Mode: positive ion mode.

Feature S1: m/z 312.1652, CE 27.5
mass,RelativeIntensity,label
69.0343,242,C4H5O+
69.0707,160,C5H9+
70.0659,245,
84.0814,200,
85.0290,1000,C4H5O2+
87.0811,199,C5H11O+
97.0288,242,C5H5O2+
127.0393,322,C6H7O3+
145.0495,492,C6H9O4+
150.0549,348,C8H8NO2+
Interpretation: Ion formula C12H26NO8+; adduct and structure open. (p = 0.99).

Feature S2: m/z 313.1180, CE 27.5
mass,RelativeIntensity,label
168.0657,365,C8H10NO3+
183.0915,281,C12H11N2+
197.1073,519,C13H13N2+
211.0865,430,C13H11N2O+
212.0941,465,C13H12N2O+•
225.1020,988,C14H13N2O+ (C3H4O3 lost)
253.0970,262,C15H13N2O2+ (C2H4O2 lost)
271.1074,562,C15H15N2O3+ (C2H2O lost)
285.1230,1000,C16H17N2O3+ (CO lost)
313.1177,746,C17H17N2O4+ precursor
Interpretation: C17H17N2O4+; most likely C17H16N2O4 as [M+H]+. No structure assigned. (p = 0.72).

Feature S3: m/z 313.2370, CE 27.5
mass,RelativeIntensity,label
55.0551,770,C4H7+
67.0550,1000,C5H7+
69.0706,917,C5H9+
81.0705,949,C6H9+
93.0703,804,C7H9+
95.0860,897,C7H11+
116.9861,722,
134.9964,917,
145.1011,709,C11H13+
290.9479,741,
Interpretation: Ion formula C18H33O4+; adduct and structure open. (p = 1.00).

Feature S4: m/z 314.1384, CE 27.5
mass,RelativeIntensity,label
91.0547,87,C7H7+ benzyl/tropylium
93.0703,111,C7H9+
103.0546,95,C8H7+
117.0337,207,C8H5O+
121.0649,541,C8H9O+
145.0283,527,C9H5O2+
149.0597,68,C9H9O2+
177.0545,1000,C10H9O3+ feruloyl acylium
198.1123,67,
314.1383,263,C18H20NO4+ precursor
Interpretation: [M+H]+ of feruloyltyramine (C18H19NO4); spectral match. COc1cc(C=CC(=O)NCCc2ccc(O)cc2)ccc1O.

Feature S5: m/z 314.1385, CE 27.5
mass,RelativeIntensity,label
89.0391,57,C7H5+
91.0547,87,C7H7+ benzyl/tropylium
93.0704,122,C7H9+
103.0546,100,C8H7+
117.0337,211,C8H5O+
121.0649,578,C8H9O+
145.0283,534,C9H5O2+
149.0596,64,C9H9O2+
177.0545,1000,C10H9O3+ feruloyl acylium
314.1383,238,C18H20NO4+ precursor
Interpretation: feruloyltyramine, C18H19NO4, [M+H]+, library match (level 2). SMILES COc1cc(C=CC(=O)NCCc2ccc(O)cc2)ccc1O.

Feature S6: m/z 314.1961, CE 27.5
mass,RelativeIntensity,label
71.0863,152,C5H11+
86.0606,278,C4H8NO+
109.0651,143,C7H9O+
111.0807,90,C7H11O+
116.1072,161,C6H14NO+
143.1066,174,C8H15O2+
177.0545,145,
198.1124,1000,C10H16NO3+
216.1230,757,C10H18NO4+ (C6H10O lost)
314.1956,145,C16H28NO5+ precursor
Interpretation: Ion formula C16H28NO5+; adduct and structure open. (p = 0.99).

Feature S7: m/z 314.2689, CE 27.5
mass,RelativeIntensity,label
60.0452,1000,C2H6NO+
67.0550,144,C5H7+
95.0861,126,C7H11+
98.9758,160,
116.9861,213,
134.9966,279,
278.2481,158,C18H32NO+ (2 H2O lost)
290.9471,236,
296.2583,293,C18H34NO2+ (H2O lost)
314.2687,957,C18H36NO3+ precursor
Interpretation: Ion formula C18H36NO3+; adduct and structure open. (p = 1.00).

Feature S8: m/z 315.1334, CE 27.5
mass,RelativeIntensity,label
124.0759,131,C7H10NO+
168.0656,178,C8H10NO3+
180.0655,166,C9H10NO3+
192.0654,352,C10H10NO3+
213.1018,107,C13H13N2O+
241.0971,305,C14H13N2O2+ (C3H6O2 lost)
255.1127,156,C15H15N2O2+ (C2H4O2 lost)
287.1388,123,C16H19N2O3+ (CO lost)
300.1101,256,C16H16N2O4+•
315.1336,1000,C17H19N2O4+ precursor
Interpretation: Best formula C17H18N2O4 as [M+H]+; not identified further.

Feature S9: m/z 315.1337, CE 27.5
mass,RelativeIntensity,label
108.0811,104,C7H10N+
110.0967,95,C7H12N+
120.0446,168,C7H6NO+
136.0757,188,C8H10NO+
138.0913,100,C8H12NO+
154.0862,226,C8H12NO2+
162.0549,1000,C9H8NO2+
166.0863,207,C9H12NO2+
297.1232,106,C17H17N2O3+ (H2O lost)
315.1337,105,C17H19N2O4+ precursor
Interpretation: C17H19N2O4+; most likely C17H18N2O4 as [M+H]+. No structure assigned. (p = 0.86).

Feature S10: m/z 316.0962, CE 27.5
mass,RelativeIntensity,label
67.0424,41,
70.0659,42,C4H8N+
74.0066,31,
100.0220,1000,C4H6NS+
157.0433,26,
158.0268,25,
203.0485,506,C7H11N2O3S+
213.0692,197,C9H13N2O2S+
316.0967,123,C12H18N3O5S+ precursor
Interpretation: C12H18N3O5S+; most likely C12H17N3O5S as [M+H]+. No structure assigned. (p = 0.95).

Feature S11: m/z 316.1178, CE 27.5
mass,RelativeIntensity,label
102.0917,111,C5H12NO+
179.0855,521,C14H11+
183.0804,431,C13H11O+
207.0804,698,C15H11O+
224.1069,143,C15H14NO+ (C2H4O4 lost)
253.0858,449,C16H13O3+ (CH5NO2 lost)
257.0807,325,C15H13O4+ (C2H5NO lost)
270.1123,1000,C16H16NO3+ (CH2O2 lost)
299.0909,110,C17H15O5+ (NH3 lost)
316.1162,123,C17H18NO5+ precursor
Interpretation: C17H18NO5+; most likely C17H17NO5 as [M+H]+. No structure assigned. Class: Carboxylic acids and derivatives. (p = 0.98).

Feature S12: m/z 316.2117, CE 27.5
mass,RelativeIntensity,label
71.0863,148,C5H11+
86.0970,121,C5H12N+
95.0860,223,C7H11+
116.1072,255,C6H14NO+
143.1069,211,C8H15O2+
200.1281,1000,C10H18NO3+
214.1801,419,C12H24NO2+
218.1388,112,C10H20NO4+ (C6H10O lost)
298.2014,121,C16H28NO4+ (H2O lost)
316.2118,138,C16H30NO5+ precursor
Interpretation: C16H30NO5+; most likely C16H29NO5 as [M+H]+. No structure assigned. (p = 0.82).

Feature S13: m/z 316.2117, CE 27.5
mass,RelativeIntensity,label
70.0659,199,C4H8N+
83.0735,42,
84.0813,40,C5H10N+
153.0182,57,C7H5O4+
236.1646,47,C14H22NO2+ (C2H8O3 lost)
254.1748,1000,C14H24NO3+ (C2H6O2 lost)
256.1907,66,C14H26NO3+ (C2H4O2 lost)
298.2010,422,C16H28NO4+ (H2O lost)
302.0418,77,
316.2116,181,C16H30NO5+ precursor
Interpretation: Ion formula C16H30NO5+; adduct and structure open. (p = 0.99).

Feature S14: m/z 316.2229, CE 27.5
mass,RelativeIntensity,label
69.0706,79,C5H9+
70.0659,159,C4H8N+
72.0815,485,C4H10N+
86.0970,1000,C5H12N+
116.0708,241,C5H10NO2+
154.0861,137,C8H12NO2+
171.1490,139,C9H19N2O+
173.1285,126,C8H17N2O2+
199.1803,202,C11H23N2O+
227.1753,79,C12H23N2O2+ (C3H7NO2 lost)
Interpretation: C15H30N3O4+; most likely C15H29N3O4 as [M+H]+. No structure assigned. (p = 0.96).

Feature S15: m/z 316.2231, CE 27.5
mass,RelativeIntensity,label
86.0970,1000,C5H12N+
132.1019,58,C6H14NO2+
136.0757,44,C8H10NO+
146.0602,36,
157.1336,565,C8H17N2O+
164.0704,41,C9H10NO2+
166.0863,33,
185.1285,231,C9H17N2O2+
245.1854,27,
299.1388,33,
Interpretation: C15H30N3O4+; most likely C15H29N3O4 as [M+H]+. No structure assigned. (p = 0.97).
Candidates for C15H29N3O4 [M+H]+, with the chance of each: Ala-Ile-Ile, CCC(C)C(NC(=O)C(NC(=O)C(C)N)C(C)CC)C(=O)O 0.08 | Ala-Ile-Leu, CCC(C)C(NC(=O)C(C)N)C(=O)NC(CC(C)C)C(=O)O 0.06 | Ala-Leu-Ile, CCC(C)C(NC(=O)C(CC(C)C)NC(=O)C(C)N)C(=O)O 0.05 | Ala-Leu-Leu, CC(C)CC(NC(=O)C(CC(C)C)NC(=O)C(C)N)C(=O)O 0.03 | something else 0.78

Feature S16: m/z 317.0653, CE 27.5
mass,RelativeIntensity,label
153.0181,185,C7H5O4+
217.0494,39,C12H9O4+
228.0414,39,C13H8O4+•
229.0493,76,C13H9O4+ (C3H4O3 lost)
257.0443,50,C14H9O5+ (C2H4O2 lost)
273.0389,40,C14H9O6+ (C2H4O lost)
274.0469,74,C14H10O6+•
285.0391,85,C15H9O6+ (CH4O lost)
302.0418,229,C15H10O7+•
317.0652,1000,C16H13O7+ precursor
Interpretation: Ion formula C16H13O7+; adduct and structure open. (p = 1.00).

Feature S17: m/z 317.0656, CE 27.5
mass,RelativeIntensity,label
92.0262,37,C6H4O+•
153.0182,175,C7H5O4+
228.0417,36,C13H8O4+•
229.0494,77,C13H9O4+ (C3H4O3 lost)
245.0446,45,C13H9O5+ (C3H4O2 lost)
257.0444,52,C14H9O5+ (C2H4O2 lost)
274.0471,74,C14H10O6+•
285.0392,82,C15H9O6+ (CH4O lost)
302.0419,229,C15H10O7+•
317.0653,1000,C16H13O7+ precursor
Interpretation: Ion formula C16H13O7+; adduct and structure open. (p = 1.00).

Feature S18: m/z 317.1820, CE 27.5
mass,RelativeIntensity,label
70.0658,80,C4H8N+
72.0815,119,C4H10N+
84.0814,1000,C5H10N+
86.0970,732,C5H12N+
102.0553,113,C4H8NO2+
129.1023,425,C6H13N2O+
133.0608,254,C4H9N2O3+
138.0550,106,C7H8NO2+
157.1335,357,C8H17N2O+
185.1284,110,C9H17N2O2+
Interpretation: C13H25N4O5+; most likely C13H24N4O5 as [M+H]+. No structure assigned. (p = 0.96).
Candidates for C13H24N4O5 [M+H]+, with the chance of each: Gly-Ile-Gln, CCC(C)C(NC(=O)CN)C(=O)NC(CCC(N)=O)C(=O)O 0.09 | Gly-Leu-Gln, CC(C)CC(NC(=O)CN)C(=O)NC(CCC(N)=O)C(=O)O 0.05 | Leu-Ala-Asn, CC(C)CC(N)C(=O)NC(C)C(=O)NC(CC(N)=O)C(=O)O 0.04 | something else 0.82

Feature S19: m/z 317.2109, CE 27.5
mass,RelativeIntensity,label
67.0550,691,C5H7+
81.0705,374,C6H9+
95.0496,360,C6H7O+
107.0858,496,C8H11+
109.1015,1000,C8H13+
119.0857,662,C9H11+
137.0961,831,C9H13O+
151.0753,790,C9H11O2+
189.1272,379,C13H17O+
317.2111,894,C20H29O3+ precursor
Interpretation: C20H29O3+; most likely C20H28O3 as [M+H]+. No structure assigned. (p = 0.79).
Candidates for C20H28O3 [M+H]+, with the chance of each: hydroxyretinoate, CC(C=CC1=C(C)C(O)CCC1(C)C)=CC=CC(C)=CC(=O)O 0.18 | CC(C=CC1=C(C)C(=O)C(O)CC1(C)C)=CC=CC(C)=CCO 0.07 | CC(C=CC=C(C)C=CC(=O)C1(C)CC(O)CC1(C)C)=CC=O 0.05 | CC(C=CC=C(C)C=CC12OC1(C)CC(O)CC2(C)C)=CC=O (in silico) 0.03 | something else 0.67

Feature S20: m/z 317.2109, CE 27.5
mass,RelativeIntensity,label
67.0550,629,C5H7+
81.0706,319,C6H9+
95.0497,341,C6H7O+
107.0859,521,C8H11+
109.1015,1000,C8H13+
119.0857,658,C9H11+
137.0961,796,C9H13O+
151.0753,729,C9H11O2+
189.1274,322,C13H17O+
317.2108,879,C20H29O3+ precursor
Interpretation: C20H29O3+; most likely C20H28O3 as [M+H]+. No structure assigned. (p = 0.79).
Candidates for C20H28O3 [M+H]+, with the chance of each: hydroxyretinoate, CC(C=CC1=C(C)C(O)CCC1(C)C)=CC=CC(C)=CC(=O)O 0.18 | CC(C=CC1=C(C)C(=O)C(O)CC1(C)C)=CC=CC(C)=CCO 0.07 | CC(C=CC=C(C)C=CC(=O)C1(C)CC(O)CC1(C)C)=CC=O 0.05 | CC(C=CC=C(C)C=CC12OC1(C)CC(O)CC2(C)C)=CC=O (in silico) 0.03 | something else 0.67

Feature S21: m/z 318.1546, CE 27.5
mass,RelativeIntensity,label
69.0343,44,C4H5O+
70.0659,31,
85.0290,78,C4H5O2+
96.0448,31,
97.0290,30,
110.0604,71,C6H8NO+
110.0967,39,
126.0915,77,C7H12NO+
138.0913,210,C8H12NO+
156.1019,1000,C8H14NO2+
Interpretation: C14H24NO7+; most likely C14H23NO7 as [M+H]+. No structure assigned. (p = 0.97).

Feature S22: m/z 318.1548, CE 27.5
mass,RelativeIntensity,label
70.0659,207,
84.0447,225,
85.0290,478,C4H5O2+
86.0970,1000,
121.0651,319,C8H9O+
141.0658,233,
145.0495,199,C6H9O4+
159.0765,206,
187.0725,176,
201.1231,393,
Interpretation: Ion formula C14H24NO7+; adduct and structure open. (p = 1.00).

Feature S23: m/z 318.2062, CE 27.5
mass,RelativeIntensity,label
67.0550,160,C5H7+
79.0549,179,C6H7+
91.0548,114,C7H7+
93.0704,106,C7H9+
96.0813,133,C6H10N+
120.0810,123,C8H10N+
136.0758,319,C8H10NO+
148.0757,163,C9H10NO+
300.1959,513,C19H26NO2+ (H2O lost)
318.2062,1000,C19H28NO3+ precursor
Interpretation: Ion formula C19H28NO3+; adduct and structure open. (p = 1.00).

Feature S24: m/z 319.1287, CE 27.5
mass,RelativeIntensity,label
126.0914,138,C7H12NO+
138.0913,142,C8H12NO+
166.0499,262,C8H8NO3+
194.0447,148,C9H8NO4+
227.1176,137,C14H15N2O+ (C2H4O4 lost)
270.0995,153,C15H14N2O3+•
272.1153,349,C15H16N2O3+•
273.1230,403,C15H17N2O3+ (CH2O2 lost)
301.1180,1000,C16H17N2O4+ (H2O lost)
319.1284,214,C16H19N2O5+ precursor
Interpretation: C16H19N2O5+; most likely C16H18N2O5 as [M+H]+. No structure assigned. (p = 0.77).

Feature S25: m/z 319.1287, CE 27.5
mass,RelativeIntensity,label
79.0549,116,C6H7+
81.0705,116,C6H9+
86.0969,143,C5H12N+
96.0812,248,C6H10N+
105.0337,146,C7H5O+
124.0758,1000,C7H10NO+
228.0566,122,
273.1231,238,C15H17N2O3+ (CH2O2 lost)
301.1176,308,C16H17N2O4+ (H2O lost)
319.1288,455,C16H19N2O5+ precursor
Interpretation: C16H19N2O5+; most likely C16H18N2O5 as [M+H]+. No structure assigned. (p = 0.81).

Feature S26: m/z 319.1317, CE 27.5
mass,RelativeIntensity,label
86.0065,278,C3H4NS+
113.0423,128,C6H9S+
156.0842,801,C8H14NS+
198.0945,217,C10H16NOS+
216.1051,1000,C10H18NO2S+
243.1127,90,
259.1110,469,C11H19N2O3S+ (C2H4O2 lost)
273.1231,266,
301.1185,242,
319.1308,405,C13H23N2O5S+ precursor
Interpretation: C13H23N2O5S+; most likely C13H22N2O5S as [M+H]+. No structure assigned. Class: Carboxylic acids and derivatives. (p = 0.94).

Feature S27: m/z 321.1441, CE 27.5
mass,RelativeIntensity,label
67.0550,108,C5H7+
94.0656,100,C6H8N+
122.0602,301,C7H8NO+
136.0757,671,C8H10NO+
164.0705,1000,C9H10NO2+
165.0739,21,
182.0811,664,C9H12NO3+
Interpretation: Ion formula C16H21N2O5+; adduct and structure open. (p = 0.98).

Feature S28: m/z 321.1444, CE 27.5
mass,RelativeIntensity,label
67.0550,125,C5H7+
81.0705,22,
93.0702,30,
94.0656,116,C6H8N+
122.0602,427,C7H8NO+
136.0757,630,C8H10NO+
164.0706,1000,C9H10NO2+
182.0812,693,C9H12NO3+
303.1322,24,
304.1172,33,
Interpretation: Ion formula C16H21N2O5+; adduct and structure open. (p = 0.98).

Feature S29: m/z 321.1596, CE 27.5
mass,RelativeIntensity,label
81.0705,61,C6H9+
107.0860,56,C8H11+
118.0653,547,C8H8N+
134.0964,1000,C9H12N+
143.0731,58,
144.0808,223,C10H10N+
146.0599,1000,C9H8NO+
170.0600,82,C11H8NO+
188.0705,956,C11H10NO2+
321.1593,102,C20H21N2O2+ precursor
Interpretation: Ion formula C20H21N2O2+; adduct and structure open. (p = 0.99).

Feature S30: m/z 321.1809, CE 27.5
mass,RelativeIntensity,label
81.0705,132,C6H9+
86.0970,915,C5H12N+
93.0704,107,C7H9+
95.0860,107,C7H11+
97.1016,138,C7H13+
107.0859,111,C8H11+
120.0810,1000,C8H10N+
128.1071,465,C7H14NO+
156.1017,108,C8H14NO2+
166.0863,567,C9H12NO2+
Interpretation: C17H25N2O4+; most likely C17H24N2O4 as [M+H]+. No structure assigned. (p = 0.98).
Candidates for C17H24N2O4 [M+H]+, with the chance of each: CCC(C)C(NC(C)=O)C(=O)NC(Cc1ccccc1)C(=O)O (in silico) 0.11 | CC(=O)NC(CC(C)C)C(=O)NC(Cc1ccccc1)C(=O)O 0.06 | something else 0.83

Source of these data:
Source given for the study: Vachellia farnesiana
Instrument: Q Exactive
Data set: Reference metabolome of Vachellia farnesiana, several tissues, redundant spectra removed
